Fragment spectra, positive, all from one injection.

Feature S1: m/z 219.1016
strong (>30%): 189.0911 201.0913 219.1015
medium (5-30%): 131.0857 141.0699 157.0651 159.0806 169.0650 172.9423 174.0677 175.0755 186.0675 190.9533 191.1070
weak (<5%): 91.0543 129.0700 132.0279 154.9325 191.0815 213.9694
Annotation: The ion is C13H15O3+. RT 5.0 min.
Fragment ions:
- 129.0700: C10H9+
- 131.0857: C10H11+
- 141.0699: C11H9+
- 157.0651: C11H9O+
- 159.0806: C11H11O+
- 169.0650: C12H9O+
- 174.0677: C11H10O2+•
- 175.0755: C11H11O2+
- 189.0911: C12H13O2+
- 191.1070: C12H15O2+
- 201.0913: C13H13O2+
- 219.1015: C13H15O3+ precursor

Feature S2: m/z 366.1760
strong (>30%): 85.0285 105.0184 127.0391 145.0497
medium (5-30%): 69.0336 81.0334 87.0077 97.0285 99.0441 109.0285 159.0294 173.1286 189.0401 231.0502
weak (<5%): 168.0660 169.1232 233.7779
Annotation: Likely formula C15H24O9 ([M+NH4]+, ion C15H28NO9+). RT 5.0 min.
Fragment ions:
- 69.0336: C4H5O+
- 81.0334: C5H5O+
- 85.0285: C4H5O2+
- 87.0077: C3H3O3+
- 97.0285: C5H5O2+
- 99.0441: C5H7O2+
- 105.0184: C3H5O4+
- 109.0285: C6H5O2+
- 127.0391: C6H7O3+
- 145.0497: C6H9O4+
- 159.0294: C6H7O5+
- 189.0401: C7H9O6+
Chance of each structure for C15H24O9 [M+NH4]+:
- CCC=CCCOC1OC(COC(=O)CC(=O)O)C(O)C(O)C1O 0.43
- none of these 0.57

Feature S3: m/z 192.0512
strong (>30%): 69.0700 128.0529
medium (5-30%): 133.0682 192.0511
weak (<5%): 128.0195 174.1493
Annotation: The ion is C7H14NOS2+. Likely class: Sulfoxides. Possibly formed in the source. RT 5.0 min.
Fragment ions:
- 69.0700: C5H9+
- 128.0529: C6H10NS+
- 133.0682: C6H13OS+
- 192.0511: C7H14NOS2+ precursor

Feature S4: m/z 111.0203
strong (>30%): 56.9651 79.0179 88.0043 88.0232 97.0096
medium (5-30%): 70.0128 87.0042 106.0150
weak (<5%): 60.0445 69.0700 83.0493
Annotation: No annotation. RT 5.1 min.

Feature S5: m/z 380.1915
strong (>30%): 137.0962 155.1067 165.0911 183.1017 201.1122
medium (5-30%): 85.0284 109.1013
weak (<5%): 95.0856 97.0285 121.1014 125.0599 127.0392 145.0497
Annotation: Likely formula C16H26O9 ([M+NH4]+, ion C16H30NO9+). RT 5.1 min.
Fragment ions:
- 85.0284: C4H5O2+
- 109.1013: C8H13+
- 121.1014: C9H13+
- 125.0599: C7H9O2+
- 137.0962: C9H13O+
- 145.0497: C6H9O4+
- 155.1067: C9H15O2+
- 165.0911: C10H13O2+
- 183.1017: C10H15O3+
- 201.1122: C10H17O4+

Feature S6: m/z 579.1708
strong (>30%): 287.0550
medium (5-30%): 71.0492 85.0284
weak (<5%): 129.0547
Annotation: Neutral formula C27H30O14 ([M+H]+); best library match Kaempferitrin, SMILES CC1OC(Oc2cc(O)c3c(=O)c(OC4OC(C)C(O)C(O)C4O)c(-c4ccc(O)cc4)oc3c2)C(O)C(O)C1O. Regioisomers cannot be ruled out by MS2. Belongs to Phenylpropanoids and polyketides / Flavonoids. RT 5.1 min.
Fragment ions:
- 71.0492: C4H7O+
- 85.0284: C4H5O2+
- 129.0547: C6H9O3+
- 287.0550: C15H11O6+

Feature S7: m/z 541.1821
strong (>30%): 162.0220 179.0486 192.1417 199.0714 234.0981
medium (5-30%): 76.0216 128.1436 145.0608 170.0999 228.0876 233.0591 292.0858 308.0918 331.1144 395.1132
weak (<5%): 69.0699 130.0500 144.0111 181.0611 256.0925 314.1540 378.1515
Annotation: Likely formula C20H36N4O7S3 ([M+H]+, ion C20H37N4O7S3+). Likely class: Carboxylic acids and derivatives. RT 5.1 min.
Fragment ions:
- 69.0699: C5H9+
- 76.0216: C2H6NS+
- 128.1436: C8H18N+
- 130.0500: C5H8NO3+
- 145.0608: C5H9N2O3+
- 162.0220: C5H8NO3S+
- 170.0999: C9H16NS+
- 192.1417: C9H22NOS+
- 199.0714: C8H11N2O4+
- 292.0858: C11H18NO6S+
- 331.1144: C14H23N2O3S2+
- 395.1132: C15H27N2O4S3+

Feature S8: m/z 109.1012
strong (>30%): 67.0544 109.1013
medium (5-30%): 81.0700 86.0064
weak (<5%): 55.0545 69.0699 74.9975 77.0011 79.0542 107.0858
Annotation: Tentative composition C8H13+. RT 5.1 min.
Fragment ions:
- 67.0544: C5H7+
- 81.0700: C6H9+
- 109.1013: C8H13+ precursor

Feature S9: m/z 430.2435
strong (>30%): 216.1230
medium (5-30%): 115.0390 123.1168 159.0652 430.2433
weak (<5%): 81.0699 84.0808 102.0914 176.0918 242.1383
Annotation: The ion is C21H36NO8+. Likely class: Carboxylic acids and derivatives. RT 5.1 min.
Fragment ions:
- 81.0699: C6H9+
- 115.0390: C5H7O3+
- 123.1168: C9H15+
- 159.0652: C7H11O4+
- 176.0918: C7H14NO4+
- 216.1230: C10H18NO4+
- 242.1383: C12H20NO4+
- 430.2433: C21H36NO8+ precursor

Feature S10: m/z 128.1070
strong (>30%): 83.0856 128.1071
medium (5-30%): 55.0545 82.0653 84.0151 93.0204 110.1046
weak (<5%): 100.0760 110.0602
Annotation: The ion is C7H14NO+. RT 5.1 min.
Fragment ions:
- 55.0545: C4H7+
- 82.0653: C5H8N+
- 83.0856: C6H11+
- 128.1071: C7H14NO+ precursor

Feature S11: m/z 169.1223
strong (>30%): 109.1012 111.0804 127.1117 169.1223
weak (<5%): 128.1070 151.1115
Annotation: The ion is C10H17O2+. RT 5.1 min.
Fragment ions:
- 109.1012: C8H13+
- 111.0804: C7H11O+
- 127.1117: C8H15O+
- 169.1223: C10H17O2+ precursor

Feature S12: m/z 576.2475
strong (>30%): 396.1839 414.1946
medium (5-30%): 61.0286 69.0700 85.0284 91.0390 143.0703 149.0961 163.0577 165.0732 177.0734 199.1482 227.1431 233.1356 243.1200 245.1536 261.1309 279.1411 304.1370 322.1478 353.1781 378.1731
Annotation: The ion is C26H42NO11S+. RT 5.1 min.
Fragment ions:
- 61.0286: C2H5O2+
- 69.0700: C5H9+
- 85.0284: C4H5O2+
- 91.0390: C3H7O3+
- 143.0703: C7H11O3+
- 149.0961: C10H13O+
- 163.0577: C10H11S+
- 165.0732: C10H13S+
- 177.0734: C11H13S+
- 199.1482: C15H19+
- 227.1431: C16H19O+
- 233.1356: C15H21S+
- 243.1200: C16H19S+
- 245.1536: C16H21O2+
- 261.1309: C16H21OS+
- 279.1411: C16H23O2S+
- 304.1370: C17H22NO2S+
- 322.1478: C17H24NO3S+
- 353.1781: C19H29O4S+
- 378.1731: C20H28NO4S+
- 396.1839: C20H30NO5S+
- 414.1946: C20H32NO6S+

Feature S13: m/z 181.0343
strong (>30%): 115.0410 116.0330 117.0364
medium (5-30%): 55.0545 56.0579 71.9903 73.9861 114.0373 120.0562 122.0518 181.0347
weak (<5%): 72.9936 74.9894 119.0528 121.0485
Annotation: No annotation. RT 5.2 min.

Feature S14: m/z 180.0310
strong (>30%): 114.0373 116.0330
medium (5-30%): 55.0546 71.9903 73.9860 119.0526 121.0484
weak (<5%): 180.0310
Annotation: Unassigned. RT 5.2 min.

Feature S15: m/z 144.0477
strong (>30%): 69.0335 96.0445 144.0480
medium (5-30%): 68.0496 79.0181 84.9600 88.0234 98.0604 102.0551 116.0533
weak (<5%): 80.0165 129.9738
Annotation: The ion is C6H10NOS+. RT 5.2 min.
Fragment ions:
- 68.0496: C4H6N+
- 69.0335: C4H5O+
- 79.0181: C5H3O+
- 80.0165: CH6NOS+
- 96.0445: C5H6NO+
- 98.0604: C5H8NO+
- 116.0533: C5H10NS+
- 144.0480: C6H10NOS+ precursor

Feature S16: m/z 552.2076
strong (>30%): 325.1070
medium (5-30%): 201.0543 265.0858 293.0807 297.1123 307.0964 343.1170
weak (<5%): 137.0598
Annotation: Likely formula C26H30O12 ([M+NH4]+, ion C26H34NO12+). RT 5.3 min.
Fragment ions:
- 137.0598: C8H9O2+
- 201.0543: C12H9O3+
- 265.0858: C17H13O3+
- 293.0807: C18H13O4+
- 297.1123: C18H17O4+
- 325.1070: C19H17O5+
- 343.1170: C19H19O6+
Chance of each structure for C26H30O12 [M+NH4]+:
- COc1cc(C2Oc3c(OC)cc(C=CC(=O)OC4OC(CO)C(O)C(O)C4O)cc3C2CO)ccc1O (in silico) 0.06
- Aegineoside, COc1cc(C2Oc3c(OC)cc(C=CC(=O)O)cc3C2CO)ccc1OC1OC(CO)C(O)C(O)C1O 0.04
- none of these 0.90

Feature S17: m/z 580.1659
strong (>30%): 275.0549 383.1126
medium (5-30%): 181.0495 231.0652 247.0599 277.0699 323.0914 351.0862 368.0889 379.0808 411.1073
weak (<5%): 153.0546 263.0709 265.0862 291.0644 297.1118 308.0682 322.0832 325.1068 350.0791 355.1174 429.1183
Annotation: The ion is C26H30NO14+. RT 5.3 min.
Fragment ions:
- 181.0495: C9H9O4+
- 231.0652: C13H11O4+
- 247.0599: C13H11O5+
- 275.0549: C14H11O6+
- 277.0699: C14H13O6+
- 323.0914: C19H15O5+
- 325.1068: C19H17O5+
- 351.0862: C20H15O6+
- 383.1126: C21H19O7+
- 411.1073: C22H19O8+

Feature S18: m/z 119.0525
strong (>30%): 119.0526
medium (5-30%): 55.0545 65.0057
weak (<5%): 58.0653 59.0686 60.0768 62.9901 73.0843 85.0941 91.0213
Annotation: The ion is C5H11OS+. Possibly formed in the source. RT 5.3 min.
Fragment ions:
- 55.0545: C4H7+
- 62.9901: CH3OS+
- 65.0057: CH5OS+
- 91.0213: C3H7OS+
- 119.0526: C5H11OS+ precursor

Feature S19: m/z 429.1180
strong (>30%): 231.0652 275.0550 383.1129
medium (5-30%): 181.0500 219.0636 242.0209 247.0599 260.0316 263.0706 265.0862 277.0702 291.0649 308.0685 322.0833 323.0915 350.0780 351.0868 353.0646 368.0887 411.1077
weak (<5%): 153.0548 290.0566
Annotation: The ion is C22H21O9+. RT 5.3 min.
Fragment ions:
- 153.0548: C8H9O3+
- 181.0500: C9H9O4+
- 231.0652: C13H11O4+
- 247.0599: C13H11O5+
- 260.0316: C13H8O6+•
- 263.0706: C17H11O3+
- 265.0862: C17H13O3+
- 275.0550: C14H11O6+
- 277.0702: C14H13O6+
- 291.0649: C18H11O4+
- 323.0915: C19H15O5+
- 351.0868: C20H15O6+
- 368.0887: C20H16O7+•
- 383.1129: C21H19O7+
- 411.1077: C22H19O8+

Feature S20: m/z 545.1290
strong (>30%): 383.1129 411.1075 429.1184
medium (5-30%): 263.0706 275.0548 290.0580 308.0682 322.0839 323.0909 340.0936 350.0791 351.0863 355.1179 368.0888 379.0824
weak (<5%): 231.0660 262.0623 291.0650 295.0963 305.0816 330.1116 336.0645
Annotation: Tentative composition C26H25O13+. RT 5.3 min.
Fragment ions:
- 263.0706: C17H11O3+
- 275.0548: C14H11O6+
- 295.0963: C18H15O4+
- 323.0909: C19H15O5+
- 351.0863: C20H15O6+
- 355.1179: C20H19O6+
- 379.0824: C21H15O7+
- 383.1129: C21H19O7+
- 411.1075: C22H19O8+
- 429.1184: C22H21O9+

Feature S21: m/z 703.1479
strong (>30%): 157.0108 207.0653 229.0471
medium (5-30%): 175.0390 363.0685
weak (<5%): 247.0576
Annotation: The ion is C30H32NaO18+. Likely class: Cinnamic acids and derivatives. RT 5.3 min.
Fragment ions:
- 157.0108: C4H6NaO5+
- 175.0390: C10H7O3+
- 207.0653: C11H11O4+
- 229.0471: C11H10NaO4+
- 363.0685: C15H16NaO9+
Chance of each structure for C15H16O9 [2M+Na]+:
- Sinapoyl malate, COc1cc(C=CC(=O)OC(CC(=O)O)C(=O)O)cc(OC)c1O 0.30
- none of these 0.70

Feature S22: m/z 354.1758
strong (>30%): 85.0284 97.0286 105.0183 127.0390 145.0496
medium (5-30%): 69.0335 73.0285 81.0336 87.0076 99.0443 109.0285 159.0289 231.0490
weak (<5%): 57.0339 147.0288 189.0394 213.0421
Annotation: Likely formula C14H24O9 ([M+NH4]+, ion C14H28NO9+). Likely class: Fatty Acyls. RT 5.3 min.
Fragment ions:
- 69.0335: C4H5O+
- 73.0285: C3H5O2+
- 81.0336: C5H5O+
- 85.0284: C4H5O2+
- 87.0076: C3H3O3+
- 97.0286: C5H5O2+
- 99.0443: C5H7O2+
- 105.0183: C3H5O4+
- 109.0285: C6H5O2+
- 127.0390: C6H7O3+
- 145.0496: C6H9O4+
- 159.0289: C6H7O5+
Chance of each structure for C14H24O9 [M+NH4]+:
- CC(C)CCOC1OC(COC(=O)CC(=O)O)C(O)C(O)C1O (in silico) 0.07
- CCCCCOC1OC(COC(=O)CC(=O)O)C(O)C(O)C1O (in silico) 0.05
- none of these 0.88

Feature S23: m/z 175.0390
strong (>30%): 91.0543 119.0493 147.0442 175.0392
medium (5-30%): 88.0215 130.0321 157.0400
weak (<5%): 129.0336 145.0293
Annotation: The ion is C10H7O3+. Possibly formed in the source. RT 5.3 min.
Fragment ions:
- 91.0543: C7H7+
- 119.0493: C8H7O+
- 145.0293: C9H5O2+
- 147.0442: C9H7O2+
- 175.0392: C10H7O3+ precursor

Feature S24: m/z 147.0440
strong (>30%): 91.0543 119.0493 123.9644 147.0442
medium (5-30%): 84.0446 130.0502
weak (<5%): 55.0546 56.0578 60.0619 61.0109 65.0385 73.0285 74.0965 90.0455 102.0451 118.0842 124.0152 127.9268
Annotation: The ion is C9H7O2+. RT 5.3 min.
Fragment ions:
- 91.0543: C7H7+
- 119.0493: C8H7O+
- 147.0442: C9H7O2+ precursor

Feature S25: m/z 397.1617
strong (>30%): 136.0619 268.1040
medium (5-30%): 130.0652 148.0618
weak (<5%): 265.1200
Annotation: Likely formula C19H20N6O4 ([M+H]+, ion C19H21N6O4+). Likely class: Purine nucleosides. RT 5.4 min.
Fragment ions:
- 130.0652: C9H8N+
- 136.0619: C5H6N5+
- 148.0618: C6H6N5+
- 268.1040: C10H14N5O4+
Chance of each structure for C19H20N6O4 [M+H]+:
- OCC1OC(n2cnc3c(NCc4c[nH]c5ccccc45)ncnc32)C(O)C1O (in silico) 0.22
- none of these 0.78

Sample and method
Sample origin: Arabidopsis thaliana
Instrument: Q Exactive
Genotype: tt4-2 mutant expressing kava CHS
Data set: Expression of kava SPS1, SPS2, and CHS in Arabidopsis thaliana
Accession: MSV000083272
